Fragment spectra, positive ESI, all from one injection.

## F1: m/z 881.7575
strong (>30%): 67.0544 [C5H7+] 69.0700 [C5H9+] 79.0543 [C6H7+] 81.0700 [C6H9+] 83.0856 [C6H11+] 93.0699 [C7H9+] 95.0856 [C7H11+] 107.0856 [C8H11+] 109.1013 [C8H13+] 121.1013 [C9H13+] 184.0734 [C9H12O4+•] 599.5027 [C39H67O4+] 881.7559 [C57H101O6+ (precursor)]
medium (5-30%): 71.0857 [C5H11+] 91.0543 [C7H7+] 97.1013 [C7H13+] 105.0700 [C8H9+] 119.0856 [C9H11+] 123.1168 [C9H15+] 131.0856 [C10H11+] 133.1012 [C10H13+] 135.1167 [C10H15+] 145.1010 [C11H13+] 147.1172 [C11H15+] 149.1324 [C11H17+] 159.1172 [C12H15+] 261.2218 [C18H29O+] 601.5176 [C39H69O4+]
Interpretation: Formula only (level 4): C57H100O6, [M+H]+. tR 4.3 min.

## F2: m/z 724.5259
strong (>30%): 67.0544 [C5H7+] 79.0543 [C6H7+] 81.0700 [C6H9+] 91.0543 [C7H7+] 93.0699 [C7H9+] 95.0854 [C7H11+] 361.2737 [C23H37O3+] 364.2615 [C18H39NO4P+]
medium (5-30%): 55.0545 [C4H7+] 57.0338 [C3H5O+] 57.0702 [C4H9+] 69.0336 [C4H5O+] 69.0699 [C5H9+] 83.0855 [C6H11+] 97.0649 [C6H9O+] 97.1014 [C7H13+] 105.0702 [C8H9+] 107.0859 [C8H11+] 109.1012 [C8H13+] 119.0859 [C9H11+] 120.9664 121.1014 [C9H13+] 131.0860 [C10H11+] 133.1013 [C10H13+] 164.0082 203.1796 [C15H23+] 266.2848 [C18H36N+] 279.2687 [C19H35O+]
Interpretation: Ion formula C41H75NO7P+; adduct and structure open. Confidence 1.00. tR 4.3 min.

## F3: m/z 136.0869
strong (>30%): 109.0761 [C6H9N2+ loss of HCN] 136.0870 [C7H10N3+ (precursor)]
medium (5-30%): 68.0496 [C4H6N+ loss of C3H4N2] 91.0543 95.0604 [C5H7N2+ loss of C2H3N] 96.0683 119.0604 [C7H7N2+ loss of NH3]
weak (<5%): 54.0342 [C3H4N+ loss of C4H6N2] 56.0498 [C3H6N+ loss of C4H4N2] 67.0292 [C3H3N2+ loss of C4H7N] 80.0496 [C5H6N+ loss of C2H4N2] 81.0446 [C4H5N2+ loss of C3H5N] 82.0651 [C5H8N+ loss of C2H2N2] 83.0603 [C4H7N2+ loss of C3H3N] 93.0447 [C5H5N2+ loss of C2H5N] 94.0650 [C6H8N+ loss of CH2N2] 96.0443 107.0605 [C6H7N2+ loss of CH3N] 108.0558 [C5H6N3+ loss of C2H4] 109.0107 118.0653 119.0352 121.0637
Interpretation: Ion formula C7H10N3+; adduct and structure open. Confidence 1.00. tR 4.3 min.

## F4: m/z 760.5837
strong (>30%): 86.0964 [C5H12N+] 184.0732 [C5H15NO4P+]
medium (5-30%): 60.0810 [C3H10N+] 124.9998 [C2H6O4P+]
weak (<5%): 98.9841 [H4O4P+]
Interpretation: phosphatidylcholine; PC 34:1; C42H82NO8P; [M+H]+. Sum composition; the individual chains are not resolved. tR 4.3 min.

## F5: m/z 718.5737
strong (>30%): 86.0964 [C5H12N+] 184.0734 [C5H15NO4P+]
medium (5-30%): 60.0811 [C3H10N+] 124.9999 [C2H6O4P+]
Interpretation: ether phosphatidylcholine; PC O-32:1; C40H80NO7P; [M+H]+. Sum composition; the individual chains are not resolved. tR 4.3 min.

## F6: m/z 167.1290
strong (>30%): 109.0761 [C6H9N2+ loss of C2H6N2] 125.0823 [C5H9N4+ loss of C3H6] 150.1026 [C8H12N3+ loss of NH3] 167.1294 [C8H15N4+ (precursor)]
medium (5-30%): 56.0498 [C3H6N+ loss of C5H9N3] 59.0607 [C2H7N2+ loss of C6H8N2] 68.0496 [C4H6N+ loss of C4H9N3] 70.0653 [C4H8N+ loss of C4H7N3] 82.0652 [C5H8N+ loss of C3H7N3] 83.0605 [C4H7N2+ loss of C4H8N2] 84.0808 [C5H10N+ loss of C3H5N3] 85.0761 [C4H9N2+ loss of C4H6N2] 97.0762 [C5H9N2+ loss of C3H6N2] 98.0714 [C4H8N3+ loss of C4H7N] 110.0719 [C5H8N3+ loss of C3H7N] 110.0840 111.0918 [C6H11N2+ loss of C2H4N2] 112.0871 [C5H10N3+ loss of C3H5N] 121.0841 122.0715 [C6H8N3+ loss of C2H7N] 123.0917 [C7H11N2+ loss of CH4N2] 124.0507 124.0871 [C6H10N3+ loss of C2H5N] 125.1073 [C7H13N2+ loss of CH2N2] 126.1027 [C6H12N3+ loss of C2H3N] 138.1028 [C7H12N3+ loss of CH3N]
weak (<5%): 81.0447 [C4H5N2+ loss of C4H10N2] 149.0236
Interpretation: Ion formula C8H15N4+; adduct and structure open. Confidence 1.00. tR 4.3 min.

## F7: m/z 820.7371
strong (>30%): 184.0734 [C9H12O4+•]
medium (5-30%): 57.0702 [C4H9+] 60.0810 [C3H10N+] 67.0544 [C5H7+] 69.0700 [C5H9+] 71.0856 [C5H11+] 81.0699 [C6H9+] 83.0855 [C6H11+] 86.0964 [C5H12N+] 93.0699 [C7H9+] 95.0855 [C7H11+] 109.1010 [C8H13+] 124.9999 523.4706 [C33H63O4+] 547.4724 [C35H63O4+] 549.4874 [C35H65O4+] 575.5029 [C37H67O4+]
Interpretation: The ion is best explained as C51H98NO6+. tR 4.4 min.

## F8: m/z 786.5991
strong (>30%): 86.0964 [C5H12N+] 184.0733 [C5H15NO4P+]
medium (5-30%): 60.0810 [C3H10N+] 124.9998 [C2H6O4P+]
weak (<5%): 71.0730 98.9841 [H4O4P+]
Interpretation: PC 36:2, C44H84NO8P, [M+H]+; phosphatidylcholine by its class-specific fragments. tR 4.4 min.

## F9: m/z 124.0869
strong (>30%): 124.0870 [C6H10N3+ (precursor)]
medium (5-30%): 81.0449 [C4H5N2+ loss of C2H5N] 83.0604 [C4H7N2+ loss of C2H3N] 107.0604 [C6H7N2+ loss of NH3]
weak (<5%): 54.0341 [C3H4N+ loss of C3H6N2] 56.0498 [C3H6N+ loss of C3H4N2] 68.0495 [C4H6N+ loss of C2H4N2] 80.0494 [C5H6N+ loss of CH4N2] 82.0652 [C5H8N+ loss of CH2N2] 96.0447 97.0760 [C5H9N2+ loss of HCN]
Interpretation: Ion formula C6H10N3+; adduct and structure open. Confidence 1.00. tR 4.4 min.

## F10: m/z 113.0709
strong (>30%): 69.0336 [C4H5O+ loss of CH4N2] 83.0604 [C4H7N2+ loss of CH2O]
medium (5-30%): 54.0342 [C3H4N+ loss of C2H5NO] 60.0446 [C2H6NO+ loss of C3H3N] 70.0288 [C3H4NO+ loss of C2H5N] 70.0652 [C4H8N+ loss of HNCO] 81.0448 [C4H5N2+ loss of CH4O] 95.0603 [C5H7N2+ loss of H2O] 96.0080 96.0808 113.0709 [C5H9N2O+ (precursor)]
weak (<5%): 58.0654 [C3H8N+ loss of C2HNO]
Interpretation: C5H9N2O+; most likely C5H8N2O as [M+H]+. No structure assigned. Confidence 0.73. tR 4.4 min.
Structure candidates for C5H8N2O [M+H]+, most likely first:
  2H-pyrimidin-1-ylmethanol, OCN1C=CC=NC1, p=0.13
  other, p=0.87

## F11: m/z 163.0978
strong (>30%): 54.0342 [C3H4N+ loss of C5H7N3] 81.0448 [C4H5N2+ loss of C4H6N2] 82.0526 122.0713 [C6H8N3+ loss of C2H3N] 123.0791 [C6H9N3+•] 163.0977 [C8H11N4+ (precursor)]
medium (5-30%): 95.0604 [C5H7N2+ loss of C3H4N2] 120.0558 [C6H6N3+ loss of C2H5N] 121.0758 [C7H9N2+ loss of CH2N2] 136.0870 [C7H10N3+ loss of HCN] 140.0818 146.0712 [C8H8N3+ loss of NH3]
weak (<5%): 56.0498 [C3H6N+ loss of C5H5N3] 68.0495 [C4H6N+ loss of C4H5N3] 83.0603 [C4H7N2+ loss of C4H4N2] 97.0761 [C5H9N2+ loss of C3H2N2] 98.0713 [C4H8N3+ loss of C4H3N] 105.0447 [C6H5N2+ loss of C2H6N2] 107.0603 [C6H7N2+ loss of C2H4N2] 108.0557 [C5H6N3+ loss of C3H5N] 109.0759 [C6H9N2+ loss of C2H2N2] 110.0712 [C5H8N3+ loss of C3H3N]
Interpretation: Ion formula C8H11N4+; adduct and structure open. Confidence 1.00. tR 4.4 min.

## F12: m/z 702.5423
strong (>30%): 339.2892 [C21H39O3+]
medium (5-30%): 55.0546 [C4H7+] 57.0339 [C3H5O+] 57.0702 [C4H9+] 67.0544 [C5H7+] 69.0700 [C5H9+] 71.0856 [C5H11+] 79.0543 [C6H7+] 81.0699 [C6H9+] 83.0855 [C6H11+] 93.0699 [C7H9+] 95.0856 [C7H11+] 97.0648 [C6H9O+] 97.1012 [C7H13+] 107.0855 [C8H11+] 109.1012 [C8H13+] 121.1012 [C9H13+] 135.1168 [C10H15+] 266.2845 [C18H36N+] 313.2738 [C19H37O3+] 364.2608 [C18H39NO4P+]
weak (<5%): 279.2683 [C19H35O+]
Interpretation: Ion formula C39H77NO7P+; adduct and structure open. Class: Glycerophospholipids. Confidence 0.99. tR 4.4 min.

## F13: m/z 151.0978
strong (>30%): 110.0713 [C5H8N3+ loss of C2H3N] 111.0791 151.0975 [C7H11N4+ (precursor)]
medium (5-30%): 68.0496 [C4H6N+ loss of C3H5N3] 69.0448 [C3H5N2+ loss of C4H6N2] 82.0651 [C5H8N+ loss of C2H3N3] 83.0604 [C4H7N2+ loss of C3H4N2] 84.0557 [C3H6N3+ loss of C4H5N] 93.0448 [C5H5N2+ loss of C2H6N2] 109.0760 [C6H9N2+ loss of CH2N2] 124.0869 [C6H10N3+ loss of HCN] 134.0712 [C7H8N3+ loss of NH3]
weak (<5%): 58.0654 [C3H8N+ loss of C4H3N3] 67.0292 [C3H3N2+ loss of C4H8N2]
Interpretation: Ion formula C7H11N4+; adduct and structure open. Confidence 0.99. tR 4.4 min.

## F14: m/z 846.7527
strong (>30%): 67.0544 [C5H7+] 69.0700 [C5H9+] 79.0543 [C6H7+] 81.0699 [C6H9+] 83.0855 [C6H11+] 93.0699 [C7H9+] 95.0855 [C7H11+] 109.1012 [C8H13+] 184.0735 [C9H12O4+•] 549.4879 [C35H65O4+] 573.4874 [C37H65O4+] 575.5031 [C37H67O4+]
medium (5-30%): 71.0856 [C5H11+] 85.1012 [C6H13+] 86.0964 [C5H12N+] 91.0543 [C7H7+] 97.1013 [C7H13+] 105.0699 [C8H9+] 107.0855 [C8H11+] 119.0855 [C9H11+] 121.1011 [C9H13+] 123.1168 [C9H15+] 125.0000 135.1168 [C10H15+] 263.2373 [C18H31O+] 547.4731 [C35H63O4+] 551.5048 [C35H67O4+] 601.5176 [C39H69O4+]
Interpretation: Formula only (level 4): ion C53H100NO6+; adduct uncertain. tR 4.4 min.

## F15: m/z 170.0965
strong (>30%): 170.0963 [C12H12N+ (precursor)]
medium (5-30%): 59.0606 92.0495 [C6H6N+ loss of C6H6] 93.0573 [C6H7N+•] 98.0713 124.0869
weak (<5%): 56.0499 [C3H6N+ loss of C9H6] 58.0653 65.0387 [C5H5+ loss of C7H7N] 70.0653 [C4H8N+ loss of C8H4] 72.0808 81.0446 83.0604 84.0444 86.0599 97.0760 99.0919 111.0919 112.0949 125.0711 142.0974 153.0700 [C12H9+ loss of NH3]
Interpretation: Ion formula C12H12N+; adduct and structure open. Confidence 1.00. tR 4.4 min.

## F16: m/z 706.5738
strong (>30%): 86.0964 [C5H12N+] 184.0734 [C5H15NO4P+]
medium (5-30%): 60.0811 [C3H10N+] 124.9999 [C2H6O4P+]
Interpretation: [M+H]+ of PC O-31:0, C39H80NO7P (rule-based lipid annotation). tR 4.4 min.

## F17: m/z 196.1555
strong (>30%): 56.0497 [C3H6N+ loss of C6H12N4] 70.0651 [C4H8N+ loss of C5H10N4] 72.0808 [C4H10N+ loss of C5H8N4] 85.0761 [C4H9N2+ loss of C5H9N3] 97.0763 [C5H9N2+ loss of C4H9N3] 110.0712 [C5H8N3+ loss of C4H10N2] 111.0917 [C6H11N2+ loss of C3H7N3] 112.0870 [C5H10N3+ loss of C4H8N2] 113.1075 [C6H13N2+ loss of C3H5N3] 114.1025 [C5H12N3+ loss of C4H6N2] 138.1026 [C7H12N3+ loss of C2H6N2] 153.1137 [C7H13N4+ loss of C2H5N] 155.1295 [C7H15N4+ loss of C2H3N] 179.1289 [C9H15N4+ loss of NH3] 196.1558 [C9H18N5+ (precursor)]
medium (5-30%): 55.0545 [C4H7+ loss of C5H11N5] 59.0605 [C2H7N2+ loss of C7H11N3] 80.0493 [C5H6N+ loss of C4H12N4] 83.0602 [C4H7N2+ loss of C5H11N3] 87.0917 [C4H11N2+ loss of C5H7N3] 95.0601 [C5H7N2+ loss of C4H11N3] 109.0761 [C6H9N2+ loss of C3H9N3] 124.0869 [C6H10N3+ loss of C3H8N2] 127.0978 [C5H11N4+ loss of C4H7N] 136.0873 [C7H10N3+ loss of C2H8N2] 154.0972 154.1348 [C8H16N3+ loss of CH2N2] 168.1019
Interpretation: Ion formula C9H18N5+; adduct and structure open. Confidence 0.98. tR 4.4 min.

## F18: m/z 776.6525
strong (>30%): 86.0964 [C5H12N+] 184.0734 [C5H15NO4P+]
medium (5-30%): 60.0810 [C3H10N+] 124.9998 [C2H6O4P+]
weak (<5%): 98.9843 [H4O4P+]
Interpretation: ether phosphatidylcholine; PC O-36:0; C44H90NO7P; [M+H]+. Sum composition; the individual chains are not resolved. tR 4.4 min.

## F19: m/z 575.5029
strong (>30%): 57.0702 [C4H9+] 67.0543 [C5H7+] 69.0700 [C5H9+] 81.0699 [C6H9+] 95.0855 [C7H11+] 575.5019 [C37H67O4+ (precursor)]
medium (5-30%): 55.0546 [C4H7+] 71.0855 [C5H11+] 79.0542 [C6H7+] 83.0854 [C6H11+] 85.1011 [C6H13+] 91.0541 [C7H7+] 93.0700 [C7H9+] 97.1011 [C7H13+] 105.0699 [C8H9+] 107.0855 [C8H11+] 109.1011 [C8H13+] 121.1009 [C9H13+] 123.1168 [C9H15+] 135.1176 [C10H15+] 239.2372 [C16H31O+] 263.2369 [C18H31O+]
weak (<5%): 137.1327 [C10H17+]
Interpretation: Ion formula C37H67O4+; adduct and structure open. Class: Glycerolipids. Confidence 1.00. tR 4.4 min.

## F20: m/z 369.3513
strong (>30%): 81.0699 [C6H9+] 95.0855 [C7H11+] 147.1168 [C11H15+] 161.1325 [C12H17+] 369.3513 [C27H45+ (precursor)]
medium (5-30%): 55.0545 [C4H7+] 57.0702 [C4H9+] 67.0544 [C5H7+] 69.0701 [C5H9+] 71.0856 [C5H11+] 79.0544 [C6H7+] 83.0856 [C6H11+] 91.0546 [C7H7+] 93.0700 [C7H9+] 97.1010 [C7H13+] 105.0701 [C8H9+] 107.0856 [C8H11+] 109.1014 [C8H13+] 119.0855 [C9H11+] 121.1011 [C9H13+] 123.1166 [C9H15+] 133.1012 [C10H13+] 135.1169 [C10H15+] 149.1326 [C11H17+] 175.1482 [C13H19+ loss of C14H26] 215.1796 [C16H23+ loss of C11H22] 233.2265 [C17H29+ loss of C10H16] 243.2109 [C18H27+ loss of C9H18]
Interpretation: Ion formula C27H45+; adduct and structure open. Class: Steroids and steroid derivatives. Confidence 1.00. tR 4.4 min.

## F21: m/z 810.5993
strong (>30%): 86.0964 [C5H12N+] 184.0733 [C5H15NO4P+]
medium (5-30%): 60.0810 [C3H10N+] 124.9998 [C2H6O4P+]
weak (<5%): 71.0730 98.9841 [H4O4P+]
Interpretation: PC 38:4, C46H84NO8P, [M+H]+; phosphatidylcholine by its class-specific fragments. Sum composition; the individual chains are not resolved. tR 4.4 min.

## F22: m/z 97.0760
strong (>30%): 97.0761 [C5H9N2+ (precursor)]
medium (5-30%): 56.0498 [C3H6N+ loss of C2H3N] 70.0652 [C4H8N+ loss of HCN] 80.0495 [C5H6N+ loss of NH3]
weak (<5%): 54.0342 [C3H4N+ loss of C2H5N] 57.0576 68.0496 [C4H6N+ loss of CH3N] 69.0448 [C3H5N2+ loss of C2H4] 82.0526
Interpretation: Ion formula C5H9N2+; adduct and structure open. Confidence 1.00. tR 4.4 min.

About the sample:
Instrument: Q Exactive
Method: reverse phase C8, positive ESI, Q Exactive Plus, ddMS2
Run type: blank
Title: Mice GIMap Large-Intestine Positive
MassIVE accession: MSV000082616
